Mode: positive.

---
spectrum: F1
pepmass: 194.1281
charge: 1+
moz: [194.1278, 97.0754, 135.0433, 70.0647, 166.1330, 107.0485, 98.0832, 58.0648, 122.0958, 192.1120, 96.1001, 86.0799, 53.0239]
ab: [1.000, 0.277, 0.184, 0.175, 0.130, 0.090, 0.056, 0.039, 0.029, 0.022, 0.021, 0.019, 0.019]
annotation: ["C10H16N3O+ (precursor)", "C5H9N2+ (C5H7NO lost)", null, "C4H8N+ (C6H8N2O lost)", "C9H16N3+ (CO lost)", "C7H7O+ (C3H9N3 lost)", null, "C3H8N+ (C7H8N2O lost)", "C8H12N+ (C2H4N2O lost)", null, null, null, null]
-> Composition C10H16N3O+; not identified further. Confidence 0.95. RT = 6.0 min Energy setting: 35.

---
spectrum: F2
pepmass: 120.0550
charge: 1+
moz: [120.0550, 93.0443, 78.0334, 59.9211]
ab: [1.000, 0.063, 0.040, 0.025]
annotation: ["C6H6N3+ (precursor)", "C5H5N2+ (HCN lost)", "C5H4N+ (CH2N2 lost)", null]
-> C6H6N3+; most likely C6H5N3 as [M+H]+. No structure assigned. Confidence 0.91. RT = 6.0 min Energy setting: 35.
Ranked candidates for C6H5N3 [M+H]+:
- 1H-imidazo[4,5-b]pyridine, c1cnc2nc[nH]c2c1, p=30%
- imidazo[1,2-a]pyrazine, c1cn2ccnc2cn1, p=10%
- other, p=60%

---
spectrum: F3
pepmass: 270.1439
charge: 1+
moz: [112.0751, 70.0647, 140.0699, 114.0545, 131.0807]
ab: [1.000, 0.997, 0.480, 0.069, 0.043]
annotation: ["C6H10NO+ (C6H10N2O3 lost)", "C4H8N+", "C7H10NO2+ (C5H10N2O2 lost)", "C5H8NO2+ (C7H12N2O2 lost)", "C5H11N2O2+ (C7H9NO2 lost)"]
-> Composition C12H20N3O4+; not identified further. Confidence 0.97. RT = 6.0 min Energy setting: 35.

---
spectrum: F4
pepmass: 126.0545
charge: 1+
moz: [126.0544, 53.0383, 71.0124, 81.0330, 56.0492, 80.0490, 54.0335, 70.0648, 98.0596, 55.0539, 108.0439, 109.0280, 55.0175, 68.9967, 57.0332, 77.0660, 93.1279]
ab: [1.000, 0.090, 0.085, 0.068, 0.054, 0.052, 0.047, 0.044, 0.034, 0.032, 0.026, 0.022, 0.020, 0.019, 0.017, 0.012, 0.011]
annotation: ["C6H8NO2+ (precursor)", "C4H5+ (C2H3NO2 lost)", "C3H3O2+ (C3H5N lost)", "C5H5O+ (CH3NO lost)", "C3H6N+ (C3H2O2 lost)", "C5H6N+ (CH2O2 lost)", "C3H4N+ (C3H4O2 lost)", "C4H8N+ (C2O2 lost)", "C5H8NO+ (CO lost)", "C4H7+ (C2HNO2 lost)", "C6H6NO+ (H2O lost)", "C6H5O2+ (NH3 lost)", "C3H3O+ (C3H5NO lost)", "C3HO2+ (C3H7N lost)", "C3H5O+ (C3H3NO lost)", null, null]
-> Composition C6H8NO2+; not identified further. Possibly formed in the source. Confidence 1.00. RT = 6.1 min Energy setting: 35.

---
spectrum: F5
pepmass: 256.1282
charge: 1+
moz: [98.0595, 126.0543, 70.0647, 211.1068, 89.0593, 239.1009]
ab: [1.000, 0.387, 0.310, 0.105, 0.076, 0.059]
annotation: ["C5H8NO+ (C6H10N2O3 lost)", "C6H8NO2+ (C5H10N2O2 lost)", "C4H8N+ (C7H10N2O4 lost)", "C10H15N2O3+ (CH3NO lost)", "C4H9O2+ (C7H9N3O2 lost)", "C11H15N2O4+ (NH3 lost)"]
-> C11H18N3O4+; most likely C11H17N3O4 as [M+H]+. No structure assigned. Class: Carboxylic acids and derivatives. Confidence 0.99. RT = 6.1 min Energy setting: 35.
Ranked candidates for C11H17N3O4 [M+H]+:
- NC(=O)C1COCCN1C(=O)CN1CCCC1=O (in silico), p=5%
- NC(=O)C1CC(O)CN1C(=O)C1CCCN1C=O (in silico), p=5%
- other, p=90%

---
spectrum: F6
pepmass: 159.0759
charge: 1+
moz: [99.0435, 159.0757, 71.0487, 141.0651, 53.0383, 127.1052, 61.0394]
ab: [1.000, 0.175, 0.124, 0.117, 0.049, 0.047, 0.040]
annotation: ["C5H7O2+ (CH4N2O lost)", "C6H11N2O3+ (precursor)", "C4H7O+ (C2H4N2O2 lost)", "C6H9N2O2+ (H2O lost)", "C4H5+ (C2H6N2O3 lost)", null, null]
-> Composition C6H11N2O3+; not identified further. Confidence 1.00. RT = 6.1 min Energy setting: 35.

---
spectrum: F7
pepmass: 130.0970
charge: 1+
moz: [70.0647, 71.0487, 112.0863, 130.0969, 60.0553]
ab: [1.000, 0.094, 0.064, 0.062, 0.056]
annotation: ["C4H8N+ (CH4N2O lost)", "C4H7O+ (CH5N3 lost)", "C5H10N3+ (H2O lost)", "C5H12N3O+ (precursor)", null]
-> C5H12N3O+; most likely C5H11N3O as [M+H]+. No structure assigned. Confidence 0.88. RT = 6.1 min Energy setting: 35.
Ranked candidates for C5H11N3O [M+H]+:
- 4-guanidinobutanal, N=C(N)NCCCC=O, p=30%
- 2-hydroxypyrrolidine-1-carboximidamide, N=C(N)N1CCCC1O, p=15%
- other, p=55%

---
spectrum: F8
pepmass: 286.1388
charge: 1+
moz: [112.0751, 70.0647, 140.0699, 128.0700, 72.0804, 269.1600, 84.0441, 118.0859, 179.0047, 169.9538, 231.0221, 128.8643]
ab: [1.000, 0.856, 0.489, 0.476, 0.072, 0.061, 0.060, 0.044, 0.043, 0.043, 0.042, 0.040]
annotation: ["C6H10NO+ (C6H10N2O4 lost)", "C4H8N+", "C7H10NO2+ (C5H10N2O3 lost)", "C6H10NO2+ (C6H10N2O3 lost)", "C4H10N+", null, "C4H6NO+", "C5H12NO2+ (C7H8N2O3 lost)", null, null, null, null]
-> C12H20N3O5+; most likely C12H19N3O5 as [M+H]+. No structure assigned. Class: Carboxylic acids and derivatives. Confidence 0.96. RT = 6.1 min Energy setting: 35.
Ranked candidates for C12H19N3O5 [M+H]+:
- CC(=O)N1CCCC1C(=O)NC(CCC(N)=O)C(=O)O (in silico), p=15%
- other, p=85%

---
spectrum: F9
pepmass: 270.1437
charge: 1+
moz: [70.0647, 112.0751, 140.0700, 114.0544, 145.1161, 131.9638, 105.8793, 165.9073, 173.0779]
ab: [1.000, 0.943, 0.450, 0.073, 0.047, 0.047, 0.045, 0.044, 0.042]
annotation: ["C4H8N+", "C6H10NO+ (C6H10N2O3 lost)", "C7H10NO2+ (C5H10N2O2 lost)", "C5H8NO2+ (C7H12N2O2 lost)", null, null, null, null, null]
-> Composition C12H20N3O4+; not identified further. Confidence 0.97. RT = 6.1 min Energy setting: 35.

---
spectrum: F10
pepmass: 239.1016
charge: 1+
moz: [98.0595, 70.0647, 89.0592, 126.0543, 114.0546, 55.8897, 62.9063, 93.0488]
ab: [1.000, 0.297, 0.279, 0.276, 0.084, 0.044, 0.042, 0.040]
annotation: ["C5H8NO+ (C6H7NO3 lost)", "C4H8N+ (C7H7NO4 lost)", "C4H9O2+ (C7H6N2O2 lost)", "C6H8NO2+ (C5H7NO2 lost)", "C5H8NO2+ (C6H7NO2 lost)", null, null, null]
-> Composition C11H15N2O4+; not identified further. Confidence 0.99. RT = 6.1 min Energy setting: 35.
Ranked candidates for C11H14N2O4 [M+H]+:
- 2-[[2-(2-oxopyrrolidin-1-yl)acetyl]amino]pent-4-ynoic acid, C#CCC(NC(=O)CN1CCCC1=O)C(=O)O, p=37%
- C#CCN(CC(=O)O)C(=O)CN1CCCC1=O, p=13%
- Dietziamide C, CC1NC(=O)C(CC2=C(O)C(C)NC2=O)=C1O, p=3%
- other, p=47%

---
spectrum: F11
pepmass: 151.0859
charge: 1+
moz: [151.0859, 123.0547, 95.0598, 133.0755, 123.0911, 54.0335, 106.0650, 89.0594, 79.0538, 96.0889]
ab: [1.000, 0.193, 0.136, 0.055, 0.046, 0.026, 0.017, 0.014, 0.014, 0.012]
annotation: ["C8H11N2O+ (precursor)", "C6H7N2O+ (C2H4 lost)", "C5H7N2+ (C3H4O lost)", "C8H9N2+ (H2O lost)", "C7H11N2+ (CO lost)", "C3H4N+ (C5H7NO lost)", "C7H8N+ (CH3NO lost)", null, "C6H7+ (C2H4N2O lost)", null]
-> Composition C8H11N2O+; not identified further. Confidence 1.00. RT = 6.1 min Energy setting: 35.

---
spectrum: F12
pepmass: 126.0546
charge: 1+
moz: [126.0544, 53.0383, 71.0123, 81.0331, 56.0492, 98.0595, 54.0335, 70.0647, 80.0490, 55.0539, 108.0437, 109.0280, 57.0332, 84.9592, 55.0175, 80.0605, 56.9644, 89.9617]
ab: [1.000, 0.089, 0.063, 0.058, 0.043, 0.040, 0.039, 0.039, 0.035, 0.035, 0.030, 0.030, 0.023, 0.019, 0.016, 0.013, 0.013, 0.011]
annotation: ["C6H8NO2+ (precursor)", "C4H5+ (C2H3NO2 lost)", "C3H3O2+ (C3H5N lost)", "C5H5O+ (CH3NO lost)", "C3H6N+ (C3H2O2 lost)", "C5H8NO+ (CO lost)", "C3H4N+ (C3H4O2 lost)", "C4H8N+ (C2O2 lost)", "C5H6N+ (CH2O2 lost)", "C4H7+ (C2HNO2 lost)", "C6H6NO+ (H2O lost)", "C6H5O2+ (NH3 lost)", "C3H5O+ (C3H3NO lost)", null, "C3H3O+ (C3H5NO lost)", null, null, null]
-> Composition C6H8NO2+; not identified further. Possibly formed in the source. Confidence 1.00. RT = 6.1 min Energy setting: 35.

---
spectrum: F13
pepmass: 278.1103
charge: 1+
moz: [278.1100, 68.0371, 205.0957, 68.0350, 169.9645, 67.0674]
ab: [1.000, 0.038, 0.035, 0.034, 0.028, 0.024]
annotation: ["C11H17N3NaO4+ (precursor)", null, "C11H13N2O2+ (H4NNaO2 lost)", null, null, null]
-> C11H17N3NaO4+; most likely C11H17N3O4 as [M+Na]+. No structure assigned. This ion alone may not settle the call. Confidence 0.92. RT = 6.1 min Energy setting: 35.

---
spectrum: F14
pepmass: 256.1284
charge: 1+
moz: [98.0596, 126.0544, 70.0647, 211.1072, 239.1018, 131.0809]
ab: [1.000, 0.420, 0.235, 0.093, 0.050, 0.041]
annotation: ["C5H8NO+ (C6H10N2O3 lost)", "C6H8NO2+ (C5H10N2O2 lost)", "C4H8N+ (C7H10N2O4 lost)", "C10H15N2O3+ (CH3NO lost)", "C11H15N2O4+ (NH3 lost)", "C5H11N2O2+ (C6H7NO2 lost)"]
-> C11H18N3O4+; most likely C11H17N3O4 as [M+H]+. No structure assigned. Confidence 0.99. RT = 6.1 min Energy setting: 35.
Ranked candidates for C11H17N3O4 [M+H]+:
- NC(=O)C1COCCN1C(=O)CN1CCCC1=O (in silico), p=5%
- NC(=O)C1CC(O)CN1C(=O)C1CCCN1C=O (in silico), p=5%
- other, p=90%

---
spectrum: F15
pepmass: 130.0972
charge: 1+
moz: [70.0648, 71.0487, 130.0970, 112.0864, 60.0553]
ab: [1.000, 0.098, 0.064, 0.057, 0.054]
annotation: ["C4H8N+ (CH4N2O lost)", "C4H7O+ (CH5N3 lost)", "C5H12N3O+ (precursor)", "C5H10N3+ (H2O lost)", null]
-> C5H12N3O+; most likely C5H11N3O as [M+H]+. No structure assigned. Confidence 0.88. RT = 6.1 min Energy setting: 35.
Ranked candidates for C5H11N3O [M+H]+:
- 4-guanidinobutanal, N=C(N)NCCCC=O, p=30%
- 2-hydroxypyrrolidine-1-carboximidamide, N=C(N)N1CCCC1O, p=15%
- other, p=55%

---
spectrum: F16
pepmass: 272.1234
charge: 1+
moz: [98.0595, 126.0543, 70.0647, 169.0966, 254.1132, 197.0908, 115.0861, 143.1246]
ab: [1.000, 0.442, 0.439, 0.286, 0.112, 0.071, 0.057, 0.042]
annotation: ["C5H8NO+ (C6H10N2O4 lost)", "C6H8NO2+ (C5H10N2O3 lost)", "C4H8N+", "C8H13N2O2+ (C3H5NO3 lost)", "C11H16N3O4+ (H2O lost)", "C9H13N2O3+ (C2H5NO2 lost)", "C5H11N2O+ (C6H7NO4 lost)", null]
-> C11H18N3O5+; most likely C11H17N3O5 as [M+H]+. No structure assigned. Confidence 0.96. RT = 6.1 min Energy setting: 35.
Ranked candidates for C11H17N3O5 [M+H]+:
- CC(NC(=O)C1CCCN1C=O)C(=O)NCC(=O)O (in silico), p=21%
- other, p=79%

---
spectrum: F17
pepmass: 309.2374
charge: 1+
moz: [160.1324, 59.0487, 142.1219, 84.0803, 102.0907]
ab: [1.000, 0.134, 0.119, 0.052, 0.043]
annotation: ["C8H18NO2+ (C6H15NO3 lost)", "C3H7O+", "C8H16NO+ (C6H17NO4 lost)", "C5H10N+", "C5H12NO+"]
-> C14H33N2O5+; most likely C14H32N2O5 as [M+H]+. No structure assigned. Confidence 0.96. RT = 6.1 min Energy setting: 35.
Ranked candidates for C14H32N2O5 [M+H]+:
- CC(O)CN(CC[N+]([O-])(CC(C)O)CC(C)O)CC(C)O (in silico), p=12%
- CC(O)CN(CCN(CC(C)O)CC(O)CO)CC(C)O (in silico), p=6%
- other, p=82%

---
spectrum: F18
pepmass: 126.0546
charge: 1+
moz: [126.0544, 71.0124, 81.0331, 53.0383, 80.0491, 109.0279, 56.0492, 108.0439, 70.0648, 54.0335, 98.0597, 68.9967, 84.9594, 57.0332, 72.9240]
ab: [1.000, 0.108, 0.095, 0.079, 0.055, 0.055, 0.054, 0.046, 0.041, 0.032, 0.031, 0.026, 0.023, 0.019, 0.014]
annotation: ["C6H8NO2+ (precursor)", "C3H3O2+ (C3H5N lost)", "C5H5O+ (CH3NO lost)", "C4H5+ (C2H3NO2 lost)", "C5H6N+ (CH2O2 lost)", "C6H5O2+ (NH3 lost)", "C3H6N+ (C3H2O2 lost)", "C6H6NO+ (H2O lost)", "C4H8N+ (C2O2 lost)", "C3H4N+ (C3H4O2 lost)", "C5H8NO+ (CO lost)", "C3HO2+ (C3H7N lost)", null, "C3H5O+ (C3H3NO lost)", null]
-> Composition C6H8NO2+; not identified further. Possibly formed in the source. Confidence 1.00. RT = 6.2 min Energy setting: 35.

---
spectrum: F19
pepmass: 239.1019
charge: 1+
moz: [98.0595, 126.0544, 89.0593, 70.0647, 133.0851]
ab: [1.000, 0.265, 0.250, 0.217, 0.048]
annotation: ["C5H8NO+ (C6H7NO3 lost)", "C6H8NO2+ (C5H7NO2 lost)", "C4H9O2+ (C7H6N2O2 lost)", "C4H8N+ (C7H7NO4 lost)", null]
-> Composition C11H15N2O4+; not identified further. Confidence 0.99. RT = 6.2 min Energy setting: 35.

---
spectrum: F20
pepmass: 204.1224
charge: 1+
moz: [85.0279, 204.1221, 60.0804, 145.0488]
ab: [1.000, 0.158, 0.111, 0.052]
annotation: ["C4H5O2+ acylcarnitine marker", "C9H18NO4+ (precursor)", "C3H10N+ protonated trimethylamine", "C6H9O4+ (C3H9N lost)"]
-> Neutral formula C9H17NO4 ([M+H]+); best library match Acetylcarnitine, SMILES C[N+](C)(C)CC(CC(=O)[O-])OC(C)=O. RT = 6.2 min Energy setting: 35.

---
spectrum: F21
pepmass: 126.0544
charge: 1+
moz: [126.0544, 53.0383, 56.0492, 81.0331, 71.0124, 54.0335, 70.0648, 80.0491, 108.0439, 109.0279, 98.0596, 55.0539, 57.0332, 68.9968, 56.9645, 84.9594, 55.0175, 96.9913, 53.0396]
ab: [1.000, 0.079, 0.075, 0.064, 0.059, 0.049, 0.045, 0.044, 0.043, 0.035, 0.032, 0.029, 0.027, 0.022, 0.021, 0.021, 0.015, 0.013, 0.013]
annotation: ["C6H8NO2+ (precursor)", "C4H5+ (C2H3NO2 lost)", "C3H6N+ (C3H2O2 lost)", "C5H5O+ (CH3NO lost)", "C3H3O2+ (C3H5N lost)", "C3H4N+ (C3H4O2 lost)", "C4H8N+ (C2O2 lost)", "C5H6N+ (CH2O2 lost)", "C6H6NO+ (H2O lost)", "C6H5O2+ (NH3 lost)", "C5H8NO+ (CO lost)", "C4H7+ (C2HNO2 lost)", "C3H5O+ (C3H3NO lost)", "C3HO2+ (C3H7N lost)", null, null, "C3H3O+ (C3H5NO lost)", null, null]
-> Composition C6H8NO2+; not identified further. Possibly formed in the source. Confidence 1.00. RT = 6.2 min Energy setting: 35.

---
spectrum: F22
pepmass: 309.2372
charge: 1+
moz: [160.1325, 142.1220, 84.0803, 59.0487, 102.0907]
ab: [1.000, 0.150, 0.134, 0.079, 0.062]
annotation: ["C8H18NO2+ (C6H15NO3 lost)", "C8H16NO+ (C6H17NO4 lost)", "C5H10N+", "C3H7O+", "C5H12NO+"]
-> C14H33N2O5+; most likely C14H32N2O5 as [M+H]+. No structure assigned. Class: Organonitrogen compounds. Confidence 0.95. RT = 6.2 min Energy setting: 35.
Ranked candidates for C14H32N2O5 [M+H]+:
- CC(O)CN(CC[N+]([O-])(CC(C)O)CC(C)O)CC(C)O (in silico), p=12%
- CC(O)CN(CCN(CC(C)O)CC(O)CO)CC(C)O (in silico), p=6%
- other, p=82%

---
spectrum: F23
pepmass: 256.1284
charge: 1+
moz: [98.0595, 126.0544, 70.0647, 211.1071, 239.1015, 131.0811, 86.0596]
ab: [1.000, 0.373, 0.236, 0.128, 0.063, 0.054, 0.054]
annotation: ["C5H8NO+ (C6H10N2O3 lost)", "C6H8NO2+ (C5H10N2O2 lost)", "C4H8N+ (C7H10N2O4 lost)", "C10H15N2O3+ (CH3NO lost)", "C11H15N2O4+ (NH3 lost)", "C5H11N2O2+ (C6H7NO2 lost)", "C4H8NO+ (C7H10N2O3 lost)"]
-> C11H18N3O4+; most likely C11H17N3O4 as [M+H]+. No structure assigned. Class: Carboxylic acids and derivatives. Confidence 0.99. RT = 6.2 min Energy setting: 35.
Ranked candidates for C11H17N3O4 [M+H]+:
- NC(=O)C1COCCN1C(=O)CN1CCCC1=O (in silico), p=5%
- NC(=O)C1CC(O)CN1C(=O)C1CCCN1C=O (in silico), p=5%
- other, p=90%

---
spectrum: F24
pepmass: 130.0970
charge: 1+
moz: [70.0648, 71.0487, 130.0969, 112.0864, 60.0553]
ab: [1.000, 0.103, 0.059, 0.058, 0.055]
annotation: ["C4H8N+ (CH4N2O lost)", "C4H7O+ (CH5N3 lost)", "C5H12N3O+ (precursor)", "C5H10N3+ (H2O lost)", null]
-> C5H12N3O+; most likely C5H11N3O as [M+H]+. No structure assigned. Confidence 0.88. RT = 6.2 min Energy setting: 35.
Ranked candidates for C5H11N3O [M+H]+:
- 4-guanidinobutanal, N=C(N)NCCCC=O, p=30%
- 2-hydroxypyrrolidine-1-carboximidamide, N=C(N)N1CCCC1O, p=15%
- other, p=55%

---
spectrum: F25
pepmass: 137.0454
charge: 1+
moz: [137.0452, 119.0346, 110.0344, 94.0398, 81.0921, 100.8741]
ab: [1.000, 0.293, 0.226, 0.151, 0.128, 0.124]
annotation: ["C5H5N4O+ (precursor)", "C5H3N4+ (H2O lost)", "C4H4N3O+ (HCN lost)", "C4H4N3+ (HNCO lost)", null, null]
-> C5H5N4O+; most likely C5H4N4O as [M+H]+. No structure assigned. Confidence 0.92. RT = 6.3 min Energy setting: 35.
Ranked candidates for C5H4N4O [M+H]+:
- Hypoxanthine, Oc1ncnc2nc[nH]c12, p=37%
- 3-hydroxyimidazo[4,5-d]pyridazine, On1cnc2cnncc21, p=17%
- Allopurinol, Oc1ncnc2n[nH]cc12, p=9%
- other, p=37%

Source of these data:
Organism or sample type: Homo sapiens
Acquired on: Obitrap ID-X Tribrid
Study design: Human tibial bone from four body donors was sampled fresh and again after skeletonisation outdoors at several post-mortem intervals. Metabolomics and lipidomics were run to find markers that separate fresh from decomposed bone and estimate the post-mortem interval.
Method: HILIC, positive ESI, metabolomics
Time: 2-10 days (fresh, pre-placement)
Decomposition stage: Fresh
Clinical group: deceased body donor
Material: tibial bone
Title: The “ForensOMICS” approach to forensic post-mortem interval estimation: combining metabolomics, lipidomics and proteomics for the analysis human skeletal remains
